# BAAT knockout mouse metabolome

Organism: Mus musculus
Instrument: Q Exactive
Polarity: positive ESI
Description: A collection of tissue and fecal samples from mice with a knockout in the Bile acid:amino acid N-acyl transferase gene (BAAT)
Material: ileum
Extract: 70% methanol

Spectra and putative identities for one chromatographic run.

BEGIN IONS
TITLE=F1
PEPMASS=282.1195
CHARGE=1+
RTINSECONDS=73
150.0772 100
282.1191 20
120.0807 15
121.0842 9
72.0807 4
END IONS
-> Ion formula C11H16N5O4+; adduct and structure open. Likely class: Purine nucleosides. (p = 1.00).
Peaks:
282.1191 C11H16N5O4+ precursor
150.0772 C6H8N5+
120.0807 C8H10N+
72.0807 C4H10N+

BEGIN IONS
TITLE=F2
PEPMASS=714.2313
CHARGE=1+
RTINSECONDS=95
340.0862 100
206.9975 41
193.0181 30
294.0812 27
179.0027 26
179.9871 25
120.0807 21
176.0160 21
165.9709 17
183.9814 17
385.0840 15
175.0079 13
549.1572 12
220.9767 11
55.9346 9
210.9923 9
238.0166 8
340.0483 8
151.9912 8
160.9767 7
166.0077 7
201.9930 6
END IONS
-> Unassigned.

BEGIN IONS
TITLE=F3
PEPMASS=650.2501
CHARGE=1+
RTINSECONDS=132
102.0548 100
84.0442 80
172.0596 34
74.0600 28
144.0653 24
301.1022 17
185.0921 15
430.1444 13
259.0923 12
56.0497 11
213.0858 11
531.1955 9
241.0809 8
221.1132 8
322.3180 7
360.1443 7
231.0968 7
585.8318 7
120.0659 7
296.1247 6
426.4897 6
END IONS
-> Likely formula C25H39N5O15 ([M+H]+, ion C25H40N5O15+). Likely class: Polypeptides. (p = 0.98).
Peaks:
430.1444 C17H24N3O10+
360.1443 C19H22NO6+
301.1022 C12H17N2O7+
259.0923 C10H15N2O6+
241.0809 C10H13N2O5+
231.0968 C9H15N2O5+
221.1132 C8H17N2O5+
213.0858 C9H13N2O4+
185.0921 C8H13N2O3+
172.0596 C7H10NO4+
144.0653 C6H10NO3+
120.0659 C4H10NO3+
102.0548 C4H8NO2+
84.0442 C4H6NO+
74.0600 C3H8NO+
56.0497 C3H6N+
Chance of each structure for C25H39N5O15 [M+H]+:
0.19 CC(=O)NC(CCC(=O)O)C(=O)NC(CCC(=O)O)C(=O)NC(CCC(=O)O)C(=O)NC(C(=O)NC(C(=O)O)C(C)O)C(C)O (in silico)
0.81 something else

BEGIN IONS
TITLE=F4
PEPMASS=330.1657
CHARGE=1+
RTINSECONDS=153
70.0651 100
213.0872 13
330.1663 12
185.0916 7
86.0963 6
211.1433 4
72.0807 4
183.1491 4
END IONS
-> Likely formula C14H23N3O6 ([M+H]+, ion C14H24N3O6+). (p = 1.00).
Peaks:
330.1663 C14H24N3O6+ precursor
213.0872 C9H13N2O4+
211.1433 C11H19N2O2+
185.0916 C8H13N2O3+
86.0963 C5H12N+
70.0651 C4H8N+
Chance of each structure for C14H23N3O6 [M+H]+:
0.48 Pro-Asp-Val, CC(C)C(NC(=O)C(CC(=O)O)NC(=O)C1CCCN1)C(=O)O
0.52 something else

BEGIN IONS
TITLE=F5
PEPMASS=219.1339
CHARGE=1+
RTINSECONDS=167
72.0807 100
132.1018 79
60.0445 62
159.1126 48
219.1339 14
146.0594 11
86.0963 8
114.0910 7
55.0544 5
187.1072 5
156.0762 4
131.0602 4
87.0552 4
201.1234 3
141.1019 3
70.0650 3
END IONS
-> Ion formula C9H19N2O4+; adduct and structure open. Likely class: Carboxylic acids and derivatives. (p = 1.00).
Peaks:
219.1339 C9H19N2O4+ precursor
187.1072 C8H15N2O3+ (loss of CH4O)
159.1126 C7H15N2O2+ (loss of C2H4O2)
132.1018 C6H14NO2+ (loss of C3H5NO2)
114.0910 C6H12NO+
86.0963 C5H12N+
72.0807 C4H10N+
60.0445 C2H6NO+
55.0544 C4H7+

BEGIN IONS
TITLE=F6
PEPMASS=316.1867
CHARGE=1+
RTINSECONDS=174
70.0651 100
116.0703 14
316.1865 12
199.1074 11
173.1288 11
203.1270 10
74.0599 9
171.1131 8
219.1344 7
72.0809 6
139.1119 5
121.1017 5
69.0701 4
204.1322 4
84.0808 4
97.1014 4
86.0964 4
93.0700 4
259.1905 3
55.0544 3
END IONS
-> Likely formula C14H25N3O5 ([M+H]+, ion C14H26N3O5+). (p = 0.96).
Peaks:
316.1865 C14H26N3O5+ precursor
219.1344 C9H19N2O4+ (loss of C5H7NO)
203.1270 C10H19O4+
199.1074 C9H15N2O3+
173.1288 C8H17N2O2+
171.1131 C8H15N2O2+
139.1119 C9H15O+
121.1017 C9H13+
116.0703 C5H10NO2+
74.0599 C3H8NO+
72.0809 C4H10N+
70.0651 C4H8N+
Chance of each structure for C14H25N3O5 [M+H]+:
0.16 Pro-Thr-Val, CC(C)C(NC(=O)C(NC(=O)C1CCCN1)C(C)O)C(=O)O
0.84 something else

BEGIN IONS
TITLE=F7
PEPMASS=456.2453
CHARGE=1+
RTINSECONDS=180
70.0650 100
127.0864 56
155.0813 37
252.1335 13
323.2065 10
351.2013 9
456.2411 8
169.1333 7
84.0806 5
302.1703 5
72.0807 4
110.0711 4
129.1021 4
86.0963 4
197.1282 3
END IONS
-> Likely formula C20H33N5O7 ([M+H]+, ion C20H34N5O7+). Likely class: Polypeptides. (p = 1.00).
Peaks:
456.2411 C20H34N5O7+ precursor
351.2013 C17H27N4O4+
302.1703 C13H24N3O5+
252.1335 C12H18N3O3+
169.1333 C9H17N2O+
155.0813 C7H11N2O2+
127.0864 C6H11N2O+
110.0711 C5H8N3+
84.0806 C5H10N+
72.0807 C4H10N+
70.0650 C4H8N+
Chance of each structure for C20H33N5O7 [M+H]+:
0.22 CC(C)C(NC(=O)C1CCCN1C(=O)C1CCCN1C(=O)CN)C(=O)NC(CO)C(=O)O (in silico)
0.78 something else

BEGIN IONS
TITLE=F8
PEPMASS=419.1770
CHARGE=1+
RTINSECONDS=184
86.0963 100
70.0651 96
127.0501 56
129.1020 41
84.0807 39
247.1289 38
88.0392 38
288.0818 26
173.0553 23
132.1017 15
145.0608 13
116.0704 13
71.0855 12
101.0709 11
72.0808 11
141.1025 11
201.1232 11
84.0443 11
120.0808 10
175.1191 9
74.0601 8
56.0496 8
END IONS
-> Likely formula C16H26N4O9 ([M+H]+, ion C16H27N4O9+). Likely class: Polypeptides. (p = 0.98).
Peaks:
288.0818 C10H14N3O7+
247.1289 C10H19N2O5+
201.1232 C9H17N2O3+
175.1191 C6H15N4O2+
173.0553 C6H9N2O4+
145.0608 C5H9N2O3+
141.1025 C7H13N2O+
132.1017 C6H14NO2+
129.1020 C6H13N2O+
127.0501 C5H7N2O2+
120.0808 C8H10N+
116.0704 C5H10NO2+
101.0709 C4H9N2O+
88.0392 C3H6NO2+
86.0963 C5H12N+
84.0807 C5H10N+
84.0443 C4H6NO+
74.0601 C3H8NO+
72.0808 C4H10N+
71.0855 C5H11+
70.0651 C4H8N+
56.0496 C3H6N+
Chance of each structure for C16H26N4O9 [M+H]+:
0.08 CCC(C)C(NC(=O)C(CC(=O)O)NC(=O)C(CC(=O)O)NC(=O)CN)C(=O)O (in silico)
0.06 CC(C)CC(NC(=O)C(CC(=O)O)NC(=O)C(CC(=O)O)NC(=O)CN)C(=O)O (in silico)
0.86 something else

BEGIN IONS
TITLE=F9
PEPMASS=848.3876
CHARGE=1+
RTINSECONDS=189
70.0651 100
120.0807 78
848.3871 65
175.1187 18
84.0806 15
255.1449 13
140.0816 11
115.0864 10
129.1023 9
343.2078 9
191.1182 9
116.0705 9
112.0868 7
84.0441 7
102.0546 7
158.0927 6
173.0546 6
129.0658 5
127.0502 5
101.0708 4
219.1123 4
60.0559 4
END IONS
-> Likely formula C36H53N11O13 ([M+H]+, ion C36H54N11O13+). Likely class: Polypeptides. (p = 0.94).
Peaks:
848.3871 C36H54N11O13+ precursor
255.1449 C11H19N4O3+
219.1123 C12H15N2O2+
191.1182 C11H15N2O+
175.1187 C6H15N4O2+
173.0546 C6H9N2O4+
158.0927 C6H12N3O2+
140.0816 C6H10N3O+
129.1023 C6H13N2O+
129.0658 C5H9N2O2+
127.0502 C5H7N2O2+
120.0807 C8H10N+
116.0705 C5H10NO2+
115.0864 C5H11N2O+
112.0868 C5H10N3+
102.0546 C4H8NO2+
101.0708 C4H9N2O+
84.0806 C5H10N+
84.0441 C4H6NO+
70.0651 C4H8N+

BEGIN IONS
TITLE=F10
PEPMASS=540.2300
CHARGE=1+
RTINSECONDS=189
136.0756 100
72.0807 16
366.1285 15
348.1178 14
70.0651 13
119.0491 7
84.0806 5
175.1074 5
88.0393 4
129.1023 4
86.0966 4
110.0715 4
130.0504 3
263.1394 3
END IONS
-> Likely formula C23H33N5O10 ([M+H]+, ion C23H34N5O10+). Likely class: Polypeptides. (p = 0.96).
Peaks:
366.1285 C16H20N3O7+
348.1178 C16H18N3O6+
175.1074 C7H15N2O3+
136.0756 C8H10NO+
129.1023 C6H13N2O+
119.0491 C8H7O+
88.0393 C3H6NO2+
84.0806 C5H10N+
72.0807 C4H10N+
70.0651 C4H8N+

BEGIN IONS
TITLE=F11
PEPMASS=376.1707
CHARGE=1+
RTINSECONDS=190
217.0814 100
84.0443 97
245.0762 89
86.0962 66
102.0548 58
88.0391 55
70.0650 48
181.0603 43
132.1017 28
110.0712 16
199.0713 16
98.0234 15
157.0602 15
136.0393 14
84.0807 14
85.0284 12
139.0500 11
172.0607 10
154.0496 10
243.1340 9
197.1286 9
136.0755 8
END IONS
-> Likely formula C15H25N3O8 ([M+H]+, ion C15H26N3O8+). Likely class: Polypeptides. (p = 0.97).
Peaks:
245.0762 C9H13N2O6+
243.1340 C11H19N2O4+
217.0814 C8H13N2O5+
199.0713 C8H11N2O4+
197.1286 C10H17N2O2+
181.0603 C8H9N2O3+
172.0607 C7H10NO4+
157.0602 C6H9N2O3+
154.0496 C7H8NO3+
139.0500 C6H7N2O2+
136.0755 C8H10NO+
136.0393 C7H6NO2+
132.1017 C6H14NO2+
110.0712 C5H8N3+
102.0548 C4H8NO2+
98.0234 C4H4NO2+
88.0391 C3H6NO2+
86.0962 C5H12N+
85.0284 C4H5O2+
84.0807 C5H10N+
84.0443 C4H6NO+
70.0650 C4H8N+
Chance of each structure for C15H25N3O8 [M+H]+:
0.10 Asp-Glu-Leu, CC(C)CC(NC(=O)C(CCC(=O)O)NC(=O)C(N)CC(=O)O)C(=O)O
0.07 Asp-Glu-Ile, CCC(C)C(NC(=O)C(CCC(=O)O)NC(=O)C(N)CC(=O)O)C(=O)O
0.04 Glu-Asp-Ile, CCC(C)C(NC(=O)C(CC(=O)O)NC(=O)C(N)CCC(=O)O)C(=O)O
0.79 something else

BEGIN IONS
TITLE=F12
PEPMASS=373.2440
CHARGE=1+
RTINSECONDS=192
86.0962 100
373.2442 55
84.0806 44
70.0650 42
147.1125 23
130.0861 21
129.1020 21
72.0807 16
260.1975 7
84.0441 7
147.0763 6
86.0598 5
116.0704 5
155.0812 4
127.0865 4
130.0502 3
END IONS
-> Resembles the [M+H]+ spectrum of leucylvalyllysine (CC(C)CC(N)C(=O)NC(C(=O)NC(CCCCN)C(=O)O)C(C)C, m/z 359.2653); the precursor differs by +O -H2. Formula C17H32N4O5, [M+H]+. The link is tentative.
Peaks:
373.2442 C17H33N4O5+ precursor
155.0812 C7H11N2O2+
147.1125 C6H15N2O2+
147.0763 C5H11N2O3+
130.0861 C6H12NO2+
130.0502 C5H8NO3+
129.1020 C6H13N2O+
127.0865 C6H11N2O+
116.0704 C5H10NO2+
86.0962 C5H12N+
86.0598 C4H8NO+
84.0806 C5H10N+
84.0441 C4H6NO+
72.0807 C4H10N+
70.0650 C4H8N+

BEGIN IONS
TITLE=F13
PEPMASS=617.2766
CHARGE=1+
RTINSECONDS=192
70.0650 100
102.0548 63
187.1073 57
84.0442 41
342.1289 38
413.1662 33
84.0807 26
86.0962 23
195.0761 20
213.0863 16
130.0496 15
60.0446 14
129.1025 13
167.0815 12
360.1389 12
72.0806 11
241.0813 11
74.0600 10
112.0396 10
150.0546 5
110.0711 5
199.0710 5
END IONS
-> Likely formula C25H40N6O12 ([M+H]+, ion C25H41N6O12+). Likely class: Polypeptides. (p = 0.96).
Peaks:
360.1389 C14H22N3O8+
342.1289 C14H20N3O7+
241.0813 C10H13N2O5+
213.0863 C9H13N2O4+
199.0710 C8H11N2O4+
195.0761 C9H11N2O3+
187.1073 C8H15N2O3+
167.0815 C8H11N2O2+
150.0546 C8H8NO2+
130.0496 C5H8NO3+
129.1025 C6H13N2O+
112.0396 C5H6NO2+
110.0711 C5H8N3+
102.0548 C4H8NO2+
86.0962 C5H12N+
84.0807 C5H10N+
84.0442 C4H6NO+
74.0600 C3H8NO+
72.0806 C4H10N+
70.0650 C4H8N+
60.0446 C2H6NO+
Chance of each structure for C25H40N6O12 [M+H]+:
0.12 CC(=O)NC(CO)C(=O)NC(CCC(=O)O)C(=O)NC(C(=O)NC(C)C(=O)N1CCCC1C(=O)NC(C)C(=O)O)C(C)O (in silico)
0.88 something else

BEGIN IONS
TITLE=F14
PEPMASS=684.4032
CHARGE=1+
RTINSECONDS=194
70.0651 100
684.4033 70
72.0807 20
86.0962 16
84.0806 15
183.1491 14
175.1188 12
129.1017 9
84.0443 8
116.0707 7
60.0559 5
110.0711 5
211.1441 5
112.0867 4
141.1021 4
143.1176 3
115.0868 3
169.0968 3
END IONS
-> Ion formula C30H54N9O9+; adduct and structure open. Likely class: Polypeptides. (p = 0.93).
Peaks:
684.4033 C30H54N9O9+ precursor
211.1441 C11H19N2O2+
183.1491 C10H19N2O+
175.1188 C6H15N4O2+
129.1017 C6H13N2O+
116.0707 C5H10NO2+
110.0711 C5H8N3+
86.0962 C5H12N+
84.0806 C5H10N+
84.0443 C4H6NO+
72.0807 C4H10N+
70.0651 C4H8N+

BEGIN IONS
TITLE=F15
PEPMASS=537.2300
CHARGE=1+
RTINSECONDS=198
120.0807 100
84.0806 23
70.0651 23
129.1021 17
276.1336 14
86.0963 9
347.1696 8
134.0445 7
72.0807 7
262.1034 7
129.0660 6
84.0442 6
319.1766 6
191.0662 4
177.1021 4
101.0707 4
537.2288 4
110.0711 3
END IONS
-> Likely formula C23H32N6O9 ([M+H]+, ion C23H33N6O9+). (p = 0.97).
Peaks:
537.2288 C23H33N6O9+ precursor
319.1766 C16H23N4O3+
276.1336 C14H18N3O3+
262.1034 C9H16N3O6+
191.0662 C6H11N2O5+
177.1021 C10H13N2O+
134.0445 C4H8NO4+
129.1021 C6H13N2O+
129.0660 C5H9N2O2+
120.0807 C8H10N+
86.0963 C5H12N+
84.0806 C5H10N+
84.0442 C4H6NO+
72.0807 C4H10N+
70.0651 C4H8N+

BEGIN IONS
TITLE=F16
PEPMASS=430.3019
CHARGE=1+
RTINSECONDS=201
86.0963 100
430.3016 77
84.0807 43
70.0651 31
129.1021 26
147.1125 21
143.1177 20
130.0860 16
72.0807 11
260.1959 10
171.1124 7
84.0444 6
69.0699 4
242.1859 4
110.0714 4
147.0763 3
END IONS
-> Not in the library, but it fragments like isoleucylisoleucyllysine (CCC(C)C(N)C(=O)NC(C(=O)NC(CCCCN)C(=O)O)C(C)CC) offset by +57.0215 = +C2H3NO. Ion C20H40N5O5+, neutral C20H39N5O5. Treat the relationship as a lead only.
Peaks:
430.3016 C20H40N5O5+ precursor
260.1959 C12H26N3O3+
242.1859 C12H24N3O2+
147.1125 C6H15N2O2+
143.1177 C7H15N2O+
130.0860 C6H12NO2+
129.1021 C6H13N2O+
110.0714 C5H8N3+
86.0963 C5H12N+
84.0807 C5H10N+
84.0444 C4H6NO+
72.0807 C4H10N+
70.0651 C4H8N+

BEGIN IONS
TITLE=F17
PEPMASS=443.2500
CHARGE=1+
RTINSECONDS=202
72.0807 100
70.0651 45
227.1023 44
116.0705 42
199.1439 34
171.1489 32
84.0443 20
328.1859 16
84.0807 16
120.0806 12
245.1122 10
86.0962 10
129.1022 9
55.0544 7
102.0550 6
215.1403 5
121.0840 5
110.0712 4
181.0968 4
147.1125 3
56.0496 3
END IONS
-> Likely formula C20H34N4O7 ([M+H]+, ion C20H35N4O7+). Likely class: Carboxylic acids and derivatives. (p = 0.98).
Peaks:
328.1859 C15H26N3O5+
245.1122 C10H17N2O5+
227.1023 C10H15N2O4+
199.1439 C10H19N2O2+
171.1489 C9H19N2O+
129.1022 C6H13N2O+
120.0806 C8H10N+
116.0705 C5H10NO2+
102.0550 C4H8NO2+
86.0962 C5H12N+
84.0807 C5H10N+
84.0443 C4H6NO+
72.0807 C4H10N+
70.0651 C4H8N+
55.0544 C4H7+
Chance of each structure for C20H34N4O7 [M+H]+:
0.18 CC(C)C(N)C(=O)NC(C(=O)NC(CCC(=O)O)C(=O)N1CCCC1C(=O)O)C(C)C (in silico)
0.82 something else

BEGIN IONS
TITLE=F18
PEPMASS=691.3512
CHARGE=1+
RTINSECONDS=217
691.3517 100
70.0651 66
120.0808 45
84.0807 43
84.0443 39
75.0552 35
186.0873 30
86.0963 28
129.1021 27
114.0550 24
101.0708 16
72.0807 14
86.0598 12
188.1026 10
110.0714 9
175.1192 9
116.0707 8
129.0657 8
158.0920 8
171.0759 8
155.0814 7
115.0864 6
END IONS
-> Likely formula C30H46N10O9 ([M+H]+, ion C30H47N10O9+). Likely class: Polypeptides. (p = 0.93).
Peaks:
691.3517 C30H47N10O9+ precursor
188.1026 C7H14N3O3+
186.0873 C7H12N3O3+
175.1192 C6H15N4O2+
171.0759 C7H11N2O3+
158.0920 C6H12N3O2+
155.0814 C7H11N2O2+
129.1021 C6H13N2O+
129.0657 C5H9N2O2+
120.0808 C8H10N+
116.0707 C5H10NO2+
115.0864 C5H11N2O+
114.0550 C5H8NO2+
110.0714 C5H8N3+
101.0708 C4H9N2O+
86.0963 C5H12N+
86.0598 C4H8NO+
84.0807 C5H10N+
84.0443 C4H6NO+
75.0552 C2H7N2O+
72.0807 C4H10N+
70.0651 C4H8N+
Chance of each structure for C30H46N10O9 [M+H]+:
0.22 CC(=O)NC(C)C(=O)NCC(=O)NC(CCC(N)=O)C(=O)NC(C)C(=O)NC(Cc1ccccc1)C(=O)NC(CCCNC(=N)N)C(=O)O (in silico)
0.78 something else

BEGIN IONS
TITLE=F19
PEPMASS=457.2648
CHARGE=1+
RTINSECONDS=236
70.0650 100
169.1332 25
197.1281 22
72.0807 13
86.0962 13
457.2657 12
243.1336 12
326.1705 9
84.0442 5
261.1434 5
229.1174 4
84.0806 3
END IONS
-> Likely formula C21H36N4O7 ([M+H]+, ion C21H37N4O7+). Likely class: Polypeptides. (p = 0.98).
Peaks:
457.2657 C21H37N4O7+ precursor
326.1705 C15H24N3O5+
261.1434 C11H21N2O5+
243.1336 C11H19N2O4+
197.1281 C10H17N2O2+
169.1332 C9H17N2O+
86.0962 C5H12N+
84.0442 C4H6NO+
72.0807 C4H10N+
70.0650 C4H8N+

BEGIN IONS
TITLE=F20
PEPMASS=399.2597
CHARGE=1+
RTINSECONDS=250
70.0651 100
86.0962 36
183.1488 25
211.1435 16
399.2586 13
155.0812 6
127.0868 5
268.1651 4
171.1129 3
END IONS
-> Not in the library, but it fragments like diprotin A (CCC(C)C(N)C(=O)N1CCCC1C(=O)NC(C(=O)O)C(C)CC) offset by +57.0215 = +C2H3NO. Formula C19H34N4O5, [M+H]+. The scaffold is a hypothesis.
Peaks:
399.2586 C19H35N4O5+ precursor
268.1651 C13H22N3O3+
211.1435 C11H19N2O2+
183.1488 C10H19N2O+
155.0812 C7H11N2O2+
127.0868 C6H11N2O+
86.0962 C5H12N+
70.0651 C4H8N+

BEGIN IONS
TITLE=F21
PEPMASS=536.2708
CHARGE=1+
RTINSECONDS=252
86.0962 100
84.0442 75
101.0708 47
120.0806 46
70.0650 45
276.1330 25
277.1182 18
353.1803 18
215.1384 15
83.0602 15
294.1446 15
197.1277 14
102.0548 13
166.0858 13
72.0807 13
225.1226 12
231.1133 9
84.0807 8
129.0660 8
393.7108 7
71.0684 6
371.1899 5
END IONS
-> Likely formula C25H37N5O8 ([M+H]+, ion C25H38N5O8+). (p = 0.91).
Peaks:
353.1803 C16H25N4O5+
294.1446 C14H20N3O4+
277.1182 C14H17N2O4+
276.1330 C14H18N3O3+
231.1133 C13H15N2O2+
225.1226 C11H17N2O3+
215.1384 C10H19N2O3+
197.1277 C10H17N2O2+
166.0858 C9H12NO2+
129.0660 C5H9N2O2+
120.0806 C8H10N+
102.0548 C4H8NO2+
101.0708 C4H9N2O+
86.0962 C5H12N+
84.0807 C5H10N+
84.0442 C4H6NO+
83.0602 C4H7N2+
72.0807 C4H10N+
70.0650 C4H8N+
Chance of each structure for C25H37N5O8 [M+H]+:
0.15 CC(C)CC(NC(=O)C(N)CCC(=O)O)C(=O)NC(CCC(N)=O)C(=O)NC(Cc1ccccc1)C(=O)O (in silico)
0.85 something else

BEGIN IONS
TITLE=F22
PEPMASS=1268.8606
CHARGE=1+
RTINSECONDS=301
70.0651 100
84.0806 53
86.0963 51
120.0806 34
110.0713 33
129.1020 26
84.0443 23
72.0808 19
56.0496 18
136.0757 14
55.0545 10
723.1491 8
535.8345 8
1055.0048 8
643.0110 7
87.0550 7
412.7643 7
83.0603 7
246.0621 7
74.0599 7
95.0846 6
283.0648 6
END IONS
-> Likely formula C30H55N7O7 ([2M+NH4]+, ion C60H114N15O14+). Likely class: Carboxylic acids and derivatives. Another ion of the same compound would help confirm this. (p = 0.92).
Peaks:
246.0621 C10H8N5O3+
136.0757 C8H10NO+
129.1020 C6H13N2O+
120.0806 C8H10N+
110.0713 C5H8N3+
95.0846 C7H11+
87.0550 C3H7N2O+
86.0963 C5H12N+
84.0806 C5H10N+
84.0443 C4H6NO+
83.0603 C4H7N2+
74.0599 C3H8NO+
72.0808 C4H10N+
70.0651 C4H8N+
56.0496 C3H6N+
55.0545 C4H7+

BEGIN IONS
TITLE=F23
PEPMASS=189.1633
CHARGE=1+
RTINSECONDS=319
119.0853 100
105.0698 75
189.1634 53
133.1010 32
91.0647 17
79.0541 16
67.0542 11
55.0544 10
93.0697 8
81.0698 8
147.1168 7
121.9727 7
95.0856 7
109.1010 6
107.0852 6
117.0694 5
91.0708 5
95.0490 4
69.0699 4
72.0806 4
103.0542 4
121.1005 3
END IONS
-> Ion formula C14H21+; adduct and structure open. (p = 1.00).
Peaks:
189.1634 C14H21+ precursor
147.1168 C11H15+ (loss of C3H6)
133.1010 C10H13+ (loss of C4H8)
119.0853 C9H11+ (loss of C5H10)
117.0694 C9H9+ (loss of C5H12)
109.1010 C8H13+ (loss of C6H8)
107.0852 C8H11+ (loss of C6H10)
105.0698 C8H9+ (loss of C6H12)
95.0856 C7H11+ (loss of C7H10)
93.0697 C7H9+ (loss of C7H12)
81.0698 C6H9+
79.0541 C6H7+
69.0699 C5H9+
67.0542 C5H7+
55.0544 C4H7+
Chance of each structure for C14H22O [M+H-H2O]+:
0.07 C=CC=CC=CC=CC(O)CCCCC (in silico)
0.93 something else

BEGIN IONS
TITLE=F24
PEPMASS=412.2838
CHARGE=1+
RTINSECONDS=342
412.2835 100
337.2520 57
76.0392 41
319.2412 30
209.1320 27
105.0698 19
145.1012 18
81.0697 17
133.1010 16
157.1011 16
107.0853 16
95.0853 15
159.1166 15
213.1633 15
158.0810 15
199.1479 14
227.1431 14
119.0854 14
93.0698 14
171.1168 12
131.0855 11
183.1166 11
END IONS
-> Ion formula C26H38NO3+; adduct and structure open. Likely class: Steroids and steroid derivatives. (p = 0.99).
Peaks:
412.2835 C26H38NO3+ precursor
337.2520 C24H33O+ (loss of C2H5NO2)
319.2412 C24H31+ (loss of C2H7NO3)
227.1431 C16H19O+
213.1633 C16H21+
209.1320 C16H17+
199.1479 C15H19+
183.1166 C14H15+
171.1168 C13H15+
159.1166 C12H15+
158.0810 C7H12NO3+
157.1011 C12H13+
145.1012 C11H13+
133.1010 C10H13+
131.0855 C10H11+
119.0854 C9H11+
107.0853 C8H11+
105.0698 C8H9+
95.0853 C7H11+
93.0698 C7H9+
81.0697 C6H9+
76.0392 C2H6NO2+

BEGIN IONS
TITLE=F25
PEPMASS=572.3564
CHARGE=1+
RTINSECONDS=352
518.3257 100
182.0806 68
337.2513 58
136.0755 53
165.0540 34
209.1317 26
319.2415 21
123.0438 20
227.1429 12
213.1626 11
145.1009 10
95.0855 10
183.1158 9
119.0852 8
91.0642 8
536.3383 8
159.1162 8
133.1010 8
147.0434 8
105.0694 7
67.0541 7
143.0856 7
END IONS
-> Level 3: C33H49NO7 | [M+H]+ | Tyr-CA or isomer | CC(CCC(=O)NC(Cc1ccc(O)cc1)C(=O)O)C1CCC2C3C(O)CC4CC(O)CCC4(C)C3CC(O)C12C.
Peaks:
518.3257 C33H44NO4+ (loss of 3 H2O)
337.2513 C24H33O+
319.2415 C24H31+
227.1429 C16H19O+
213.1626 C16H21+
209.1317 C16H17+
183.1158 C14H15+
182.0806 C9H12NO3+
165.0540 C9H9O3+
159.1162 C12H15+
147.0434 C9H7O2+
145.1009 C11H13+
143.0856 C11H11+
136.0755 C8H10NO+
133.1010 C10H13+
123.0438 C7H7O2+
119.0852 C9H11+
105.0694 C8H9+
95.0855 C7H11+
